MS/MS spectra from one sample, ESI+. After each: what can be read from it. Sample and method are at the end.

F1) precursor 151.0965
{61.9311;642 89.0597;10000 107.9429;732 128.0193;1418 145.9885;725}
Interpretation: Ion C6H15O4+, likely [M+H]+ of C6H14O4; structure open. Estimated probability 0.91. Elutes at 3.0 min.
Chance of each structure for C6H14O4 [M+H]+: Triethylene glycol, OCCOCCOCCO, p=39%; other, p=61%
Peaks: 89.0597 = C4H9O2+ (C2H6O2 lost)

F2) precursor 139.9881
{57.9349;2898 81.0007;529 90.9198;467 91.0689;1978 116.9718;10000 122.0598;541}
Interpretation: No confident match or formula. Elutes at 4.1 min.

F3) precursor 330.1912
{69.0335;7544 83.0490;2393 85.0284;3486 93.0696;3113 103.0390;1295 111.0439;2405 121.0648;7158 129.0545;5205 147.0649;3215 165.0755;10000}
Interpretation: Composition C16H28NO6+; not identified further. Estimated probability 0.94. Elutes at 4.2 min.
Chance of each structure for C16H24O6 [M+NH4]+: CCC1(c2ccc(C)cc2)OC(C(O)CO)C(C(O)CO)O1, p=14%; CC(C)c1ccc(C2OC(CO)C(O)C(C(O)CO)O2)cc1, p=3%; other, p=83%
Peaks: 165.0755 = C6H13O5+; 147.0649 = C6H11O4+; 129.0545 = C6H9O3+; 121.0648 = C8H9O+; 111.0439 = C6H7O2+; 103.0390 = C4H7O3+; 93.0696 = C7H9+; 85.0284 = C4H5O2+; 83.0490 = C5H7O+; 69.0335 = C4H5O+

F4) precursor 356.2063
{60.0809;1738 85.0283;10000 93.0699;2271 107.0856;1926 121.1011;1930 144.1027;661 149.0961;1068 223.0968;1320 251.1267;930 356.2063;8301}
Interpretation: Fragments are those of a acylcarnitine. Mass fits CAR 11:3;O2, C18H29NO6, as [M+H]+. Elutes at 4.3 min.
Peaks: 356.2063 = C18H30NO6+ (precursor); 251.1267 = C14H19O4+; 223.0968 = C12H15O4+; 149.0961 = C10H13O+; 144.1027 = C7H14NO2+; 121.1011 = C9H13+; 107.0856 = C8H11+; 93.0699 = C7H9+; 85.0283 = C4H5O2+; 60.0809 = C3H10N+

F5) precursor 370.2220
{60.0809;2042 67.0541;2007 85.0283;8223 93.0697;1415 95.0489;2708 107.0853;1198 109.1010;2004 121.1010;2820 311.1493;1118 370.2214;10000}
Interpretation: CAR 12:3;O2, C19H31NO6, [M+H]+; acylcarnitine by its class-specific fragments. Elutes at 4.5 min.
Peaks: 370.2214 = C19H32NO6+ (precursor); 311.1493 = C16H23O6+ (C3H9N lost); 121.1010 = C9H13+; 109.1010 = C8H13+; 107.0853 = C8H11+; 95.0489 = C6H7O+; 93.0697 = C7H9+; 85.0283 = C4H5O2+; 67.0541 = C5H7+; 60.0809 = C3H10N+

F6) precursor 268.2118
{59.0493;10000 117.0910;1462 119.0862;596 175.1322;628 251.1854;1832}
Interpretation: Ion C12H30NO5+, likely [M+NH4]+ of C12H26O5; structure open. Estimated probability 0.98. Elutes at 4.6 min.
Chance of each structure for C12H26O5 [M+NH4]+: 3-[3-[3-(3-hydroxypropoxy)propoxy]propoxy]propan-1-ol, OCCCOCCCOCCCOCCCO, p=48%; Tetrapropylene glycol, CC(O)COC(C)COC(C)COC(C)CO, p=23%; other, p=29%
Peaks: 251.1854 = C12H27O5+ (NH3 lost); 175.1322 = C9H19O3+ (C3H11NO2 lost); 119.0862 = C9H11+; 117.0910 = C6H13O2+; 59.0493 = C3H7O+

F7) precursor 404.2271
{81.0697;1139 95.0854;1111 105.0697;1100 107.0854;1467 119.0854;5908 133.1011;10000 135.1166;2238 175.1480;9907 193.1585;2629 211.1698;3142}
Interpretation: Ion C19H34NO8+, likely [M+NH4]+ of C19H30O8; structure open. Estimated probability 0.98. Elutes at 4.7 min.
Peaks: 211.1698 = C13H23O2+; 193.1585 = C13H21O+; 175.1480 = C13H19+; 135.1166 = C10H15+; 133.1011 = C10H13+; 119.0854 = C9H11+; 107.0854 = C8H11+; 105.0697 = C8H9+; 95.0854 = C7H11+; 81.0697 = C6H9+

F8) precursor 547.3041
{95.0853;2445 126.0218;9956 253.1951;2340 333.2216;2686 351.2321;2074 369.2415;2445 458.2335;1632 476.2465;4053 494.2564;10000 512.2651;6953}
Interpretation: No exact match. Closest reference: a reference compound, CC(CCC(=O)O)C1CCC2C3C(O)CC4CC(NCCS(=O)(=O)O)CCC4(C)C3CC(O)C12C ([M+NH4]+ 533.3255), shifted by +13.9793 (+O -H2). 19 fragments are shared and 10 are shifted. That gives C26H43NO8S ([M+NH4]+). The link is tentative. Elutes at 4.8 min.
Peaks: 494.2564 = C26H40NO6S+ (2 H2O + NH3 lost); 476.2465 = C26H38NO5S+ (H9NO3 lost); 458.2335 = C23H38O7S+•; 126.0218 = C2H8NO3S+; 95.0853 = C7H11+

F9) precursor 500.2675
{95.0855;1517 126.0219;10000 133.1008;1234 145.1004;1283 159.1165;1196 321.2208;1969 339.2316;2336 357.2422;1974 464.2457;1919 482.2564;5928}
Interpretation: Ion C25H42NO7S+, likely [M+H]+ of C25H41NO7S; structure open. Class: Steroids and steroid derivatives. Estimated probability 0.75. Elutes at 4.9 min.
Chance of each structure for C25H41NO7S [M+H]+: CC(CC(=O)NCCS(=O)(=O)O)C1CCC2C3C(O)C(O)C4CC(=O)CCC4(C)C3CCC12C (in silico), p=13%; CC(CC(=O)NCCS(=O)(=O)O)C1CCC2C3CC(=O)C4(O)CC(O)CCC4(C)C3CCC12C (in silico), p=3%; other, p=84%
Peaks: 482.2564 = C25H40NO6S+ (H2O lost); 464.2457 = C25H38NO5S+ (2 H2O lost); 357.2422 = C23H33O3+; 339.2316 = C23H31O2+; 321.2208 = C23H29O+; 159.1165 = C12H15+; 145.1004 = C11H13+; 133.1008 = C10H13+; 126.0219 = C2H8NO3S+; 95.0855 = C7H11+

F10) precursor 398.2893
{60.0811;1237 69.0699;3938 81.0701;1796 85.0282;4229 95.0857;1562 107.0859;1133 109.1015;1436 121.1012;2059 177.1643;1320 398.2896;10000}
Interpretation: Level 3: CAR 15:2;O | C22H39NO5 | [M+H]+. Elutes at 5.4 min.
Peaks: 398.2896 = C22H40NO5+ (precursor); 177.1643 = C13H21+; 121.1012 = C9H13+; 109.1015 = C8H13+; 107.0859 = C8H11+; 95.0857 = C7H11+; 85.0282 = C4H5O2+; 81.0701 = C6H9+; 69.0699 = C5H9+; 60.0811 = C3H10N+

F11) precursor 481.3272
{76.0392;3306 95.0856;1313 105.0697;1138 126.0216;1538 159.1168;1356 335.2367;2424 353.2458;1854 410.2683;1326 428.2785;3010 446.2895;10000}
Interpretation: Best ion formula, uncertain: C26H45N2O6+. Class: Steroids and steroid derivatives. Estimated probability 0.69. Elutes at 5.4 min.
Peaks: 446.2895 = C26H40NO5+ (H2O + NH3 lost); 428.2785 = C26H38NO4+ (2 H2O + NH3 lost); 410.2683 = C26H36NO3+ (H9NO3 lost); 353.2458 = C24H33O2+; 335.2367 = C24H31O+; 159.1168 = C12H15+; 105.0697 = C8H9+; 95.0856 = C7H11+; 76.0392 = C2H6NO2+

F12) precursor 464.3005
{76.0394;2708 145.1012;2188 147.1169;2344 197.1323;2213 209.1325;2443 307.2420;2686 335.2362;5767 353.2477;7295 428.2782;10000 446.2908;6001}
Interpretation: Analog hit: glycodeoxycholic acid | CC(CCC(=O)NCC(=O)O)C1CCC2C3CCC4CC(O)CCC4(C)C3CC(O)C12C | [M+H]+ | delta +13.9793 | +O -H2. (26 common, 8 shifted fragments) Formula C26H41NO6, [M+H]+. Treat the relationship as a lead only. Elutes at 5.4 min.
Peaks: 446.2908 = C26H40NO5+ (H2O lost); 428.2782 = C26H38NO4+ (2 H2O lost); 353.2477 = C24H33O2+; 335.2362 = C24H31O+; 147.1169 = C11H15+; 145.1012 = C11H13+; 76.0394 = C2H6NO2+

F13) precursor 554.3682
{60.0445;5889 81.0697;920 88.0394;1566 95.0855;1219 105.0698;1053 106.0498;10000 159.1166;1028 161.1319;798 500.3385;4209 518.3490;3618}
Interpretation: Ion C30H52NO8+, likely [M+H]+ of C30H51NO8; structure open. Class: Steroids and steroid derivatives. Estimated probability 0.95. Elutes at 5.4 min.
Peaks: 518.3490 = C30H48NO6+ (2 H2O lost); 500.3385 = C30H46NO5+ (3 H2O lost); 161.1319 = C12H17+; 159.1166 = C12H15+; 106.0498 = C3H8NO3+; 105.0698 = C8H9+; 95.0855 = C7H11+; 88.0394 = C3H6NO2+; 81.0697 = C6H9+; 60.0445 = C2H6NO+

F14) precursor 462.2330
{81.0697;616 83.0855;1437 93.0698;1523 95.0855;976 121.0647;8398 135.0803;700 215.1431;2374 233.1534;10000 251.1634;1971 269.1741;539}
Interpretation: Ion C21H36NO10+, likely [M+NH4]+ of C21H32O10; structure open. Estimated probability 0.90. Elutes at 5.5 min.
Peaks: 269.1741 = C15H25O4+; 251.1634 = C15H23O3+; 233.1534 = C15H21O2+; 215.1431 = C15H19O+; 135.0803 = C9H11O+; 121.0647 = C8H9O+; 95.0855 = C7H11+; 93.0698 = C7H9+; 83.0855 = C6H11+; 81.0697 = C6H9+

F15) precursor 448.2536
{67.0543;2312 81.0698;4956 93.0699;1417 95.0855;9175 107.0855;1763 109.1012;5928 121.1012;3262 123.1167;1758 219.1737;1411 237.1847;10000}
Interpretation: Ion C21H38NO9+, likely [M+NH4]+ of C21H34O9; structure open. Estimated probability 0.97. Elutes at 5.5 min.
Peaks: 237.1847 = C15H25O2+; 219.1737 = C15H23O+; 123.1167 = C9H15+; 121.1012 = C9H13+; 109.1012 = C8H13+; 107.0855 = C8H11+; 95.0855 = C7H11+; 93.0699 = C7H9+; 81.0698 = C6H9+; 67.0543 = C5H7+

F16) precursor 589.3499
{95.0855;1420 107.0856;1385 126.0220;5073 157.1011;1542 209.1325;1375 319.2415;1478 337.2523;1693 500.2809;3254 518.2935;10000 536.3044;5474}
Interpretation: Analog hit: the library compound | CC(CCC(=O)O)C1CCC2C3C(O)CC4CC(NCCS(=O)(=O)O)CCC4(C)C3CC(O)C12C | [M+NH4]+ | delta +56.0262 | +C3H4O. 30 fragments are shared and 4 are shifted. So [M+NH4]+ of C29H49NO8S. The link is tentative. Elutes at 5.9 min.
Peaks: 536.3044 = C29H46NO6S+ (2 H2O + NH3 lost); 518.2935 = C29H44NO5S+ (H9NO3 lost); 500.2809 = C29H42NO4S+ (H11NO4 lost); 337.2523 = C16H37N2O3S+; 157.1011 = C12H13+; 126.0220 = C2H8NO3S+; 107.0856 = C8H11+; 95.0855 = C7H11+

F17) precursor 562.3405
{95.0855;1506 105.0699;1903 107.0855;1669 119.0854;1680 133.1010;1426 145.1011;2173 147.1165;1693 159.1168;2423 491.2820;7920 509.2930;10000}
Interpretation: Ion C28H52NO8S+, likely [M+NH4]+ of C28H48O8S; structure open. Class: Steroids and steroid derivatives. Estimated probability 0.93. Elutes at 6.0 min.
Peaks: 509.2930 = C28H45O6S+ (2 H2O + NH3 lost); 491.2820 = C28H43O5S+ (H9NO3 lost); 159.1168 = C12H15+; 147.1165 = C11H15+; 145.1011 = C11H13+; 133.1010 = C10H13+; 119.0854 = C9H11+; 107.0855 = C8H11+; 105.0699 = C8H9+; 95.0855 = C7H11+

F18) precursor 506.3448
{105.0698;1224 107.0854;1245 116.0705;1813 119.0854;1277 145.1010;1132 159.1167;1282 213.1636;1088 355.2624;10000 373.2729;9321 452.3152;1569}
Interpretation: C29H47NO6, [M+H]+: CC(CCC(=O)O)C1CCC2C3C(O)CC4CC(N5CCCC5C(=O)O)CCC4(C)C3CC(O)C12C or an isomer (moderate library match). Elutes at 6.1 min.
Peaks: 355.2624 = C24H35O2+; 213.1636 = C16H21+; 159.1167 = C12H15+; 145.1010 = C11H13+; 119.0854 = C9H11+; 116.0705 = C5H10NO2+; 107.0854 = C8H11+; 105.0698 = C8H9+

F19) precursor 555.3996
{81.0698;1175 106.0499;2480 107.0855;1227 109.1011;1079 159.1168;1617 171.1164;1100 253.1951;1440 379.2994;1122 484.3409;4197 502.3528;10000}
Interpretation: Ion C30H55N2O7+, likely [M+NH4]+ of C30H51NO7; structure open. Class: Steroids and steroid derivatives. Estimated probability 0.97. Elutes at 6.4 min.
Chance of each structure for C30H51NO7 [M+NH4]+: CC(CCCC(C)C1CCC2C3C(O)CC4CC(O)CCC4(C)C3CC(O)C12C)C(=O)NC(CO)C(=O)O (in silico), p=16%; other, p=84%
Peaks: 502.3528 = C30H48NO5+ (2 H2O + NH3 lost); 484.3409 = C30H46NO4+ (H9NO3 lost); 379.2994 = C27H39O+; 253.1951 = C19H25+; 171.1164 = C13H15+; 159.1168 = C12H15+; 109.1011 = C8H13+; 107.0855 = C8H11+; 106.0499 = C3H8NO3+; 81.0698 = C6H9+

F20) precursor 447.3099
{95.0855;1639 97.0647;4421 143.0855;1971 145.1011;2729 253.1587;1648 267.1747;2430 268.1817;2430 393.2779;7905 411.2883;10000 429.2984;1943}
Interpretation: Ion C27H43O5+, likely [M+H]+ of C27H42O5; structure open. Estimated probability 0.80. Elutes at 6.5 min.
Chance of each structure for C27H42O5 [M+H]+: 7alpha,12alpha-dihydroxy-3-oxocholest-4-en-27-oic acid, CC(CCCC(C)C1CCC2C3C(O)CC4=CC(=O)CCC4(C)C3CC(O)C12C)C(=O)O, p=35%; CC(CCC(O)C(C)C(=O)O)C1CCC2C3C(O)CC4=CC(=O)CCC4(C)C3CCC12C, p=7%; other, p=58%
Peaks: 429.2984 = C27H41O4+ (H2O lost); 411.2883 = C27H39O3+ (2 H2O lost); 393.2779 = C27H37O2+ (3 H2O lost); 268.1817 = C19H24O+•; 145.1011 = C11H13+; 143.0855 = C11H11+; 97.0647 = C6H9O+; 95.0855 = C7H11+

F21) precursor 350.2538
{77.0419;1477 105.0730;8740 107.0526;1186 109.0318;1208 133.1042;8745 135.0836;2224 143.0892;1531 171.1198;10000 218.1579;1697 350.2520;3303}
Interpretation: Unknown. Elutes at 6.6 min.

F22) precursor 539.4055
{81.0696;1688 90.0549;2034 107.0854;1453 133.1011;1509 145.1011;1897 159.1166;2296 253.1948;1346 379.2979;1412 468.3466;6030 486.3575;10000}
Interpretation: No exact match. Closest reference: a known compound, CCC1C(O)C2C(CC(O)C3(C)C(C(C)CC(C)C(=O)O)CCC23)C2(C)CCC(O)CC12 ([M+NH4]+ 468.3684), shifted by +71.0371 (+C3H5NO). 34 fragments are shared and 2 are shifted. That gives C30H51NO6 ([M+NH4]+). Suggests an alanine-size residue added. The formula is firmer than the structure. Elutes at 6.6 min.
Peaks: 486.3575 = C30H48NO4+ (2 H2O + NH3 lost); 468.3466 = C30H46NO3+ (H9NO3 lost); 253.1948 = C19H25+; 159.1166 = C12H15+; 145.1011 = C11H13+; 133.1011 = C10H13+; 107.0854 = C8H11+; 81.0696 = C6H9+

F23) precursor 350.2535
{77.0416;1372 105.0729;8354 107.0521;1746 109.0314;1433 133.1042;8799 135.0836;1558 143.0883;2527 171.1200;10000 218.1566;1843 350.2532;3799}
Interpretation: Not annotated. Elutes at 6.7 min.

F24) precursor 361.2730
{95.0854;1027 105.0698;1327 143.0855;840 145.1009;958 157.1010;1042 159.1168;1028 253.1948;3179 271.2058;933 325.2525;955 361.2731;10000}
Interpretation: Level 3: related to the [M+H]+ ion of Dihydrotestosterone, CC12CCC3C(CCC4CC(=O)CCC43C)C1CCC2O, with +C4H6O (+70.0419 Da). (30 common, 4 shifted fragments) Likely C23H36O3, observed as [M+H]+. The link is tentative. Elutes at 6.7 min.
Peaks: 361.2731 = C23H37O3+ (precursor); 325.2525 = C23H33O+ (2 H2O lost); 271.2058 = C19H27O+ (C4H10O2 lost); 159.1168 = C12H15+; 157.1010 = C12H13+; 145.1009 = C11H13+; 143.0855 = C11H11+; 105.0698 = C8H9+; 95.0854 = C7H11+

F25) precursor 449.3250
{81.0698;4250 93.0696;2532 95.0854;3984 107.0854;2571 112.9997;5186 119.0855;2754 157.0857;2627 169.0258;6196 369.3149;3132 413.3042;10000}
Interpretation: Composition C27H45O5+; not identified further. Estimated probability 0.99. Elutes at 7.1 min.
Peaks: 413.3042 = C27H41O3+ (2 H2O lost); 369.3149 = C26H41O+ (CH4O4 lost); 157.0857 = C8H13O3+; 119.0855 = C9H11+; 107.0854 = C8H11+; 95.0854 = C7H11+; 93.0696 = C7H9+; 81.0698 = C6H9+

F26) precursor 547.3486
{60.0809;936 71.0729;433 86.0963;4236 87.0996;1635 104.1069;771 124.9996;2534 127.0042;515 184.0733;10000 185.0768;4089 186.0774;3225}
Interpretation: Formula C27H51N2O7P ([M+H]+), rings plus double bonds: 4. No structure assigned. Elutes at 7.3 min.
Peaks: 184.0733 = C5H15NO4P+; 124.9996 = C2H6O4P+; 104.1069 = C5H14NO+; 86.0963 = C5H12N+; 60.0809 = C3H10N+

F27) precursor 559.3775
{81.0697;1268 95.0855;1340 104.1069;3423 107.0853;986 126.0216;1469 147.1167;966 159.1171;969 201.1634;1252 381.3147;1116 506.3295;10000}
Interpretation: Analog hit: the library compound | CSCCC(NC(CO)C1(O)CCC2C3CCC4CC(O)CCC4(C)C3C(O)CC21C)C(=O)O | [M+NH4]+ | delta +42.0470 | +C3H6. 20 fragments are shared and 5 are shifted. So [M+NH4]+ of C29H51NO6S. The scaffold is a hypothesis. Elutes at 7.4 min.
Peaks: 506.3295 = C29H48NO4S+ (2 H2O + NH3 lost); 381.3147 = C27H41O+; 201.1634 = C15H21+; 159.1171 = C12H15+; 147.1167 = C11H15+; 126.0216 = C2H8NO3S+; 107.0853 = C8H11+; 95.0855 = C7H11+; 81.0697 = C6H9+

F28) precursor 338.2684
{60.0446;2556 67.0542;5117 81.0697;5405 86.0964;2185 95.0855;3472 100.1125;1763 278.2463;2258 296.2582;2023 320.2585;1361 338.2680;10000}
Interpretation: Composition C20H36NO3+; not identified further. Estimated probability 1.00. Elutes at 8.7 min.
Chance of each structure for C20H35NO3 [M+H]+: 2-acetamidooctadeca-9,12-dienoic acid, CCCCCC=CCC=CCCCCCCC(NC(C)=O)C(=O)O, p=33%; [(2S,3R,11E)-2-acetamidohexadeca-11,15-dien-3-yl] acetate, C=CCCC=CCCCCCCCC(OC(C)=O)C(C)NC(C)=O, p=10%; other, p=57%
Peaks: 338.2680 = C20H36NO3+ (precursor); 320.2585 = C20H34NO2+ (H2O lost); 296.2582 = C18H34NO2+ (C2H2O lost); 100.1125 = C6H14N+; 95.0855 = C7H11+; 86.0964 = C5H12N+; 81.0697 = C6H9+; 67.0542 = C5H7+; 60.0446 = C2H6NO+

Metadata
Source: Mus musculus
Acquired on: Q Exactive
Extract: 70% methanol
Material: gallbladder
Genotype: Baat knockout
Project: BAAT knockout mouse metabolome
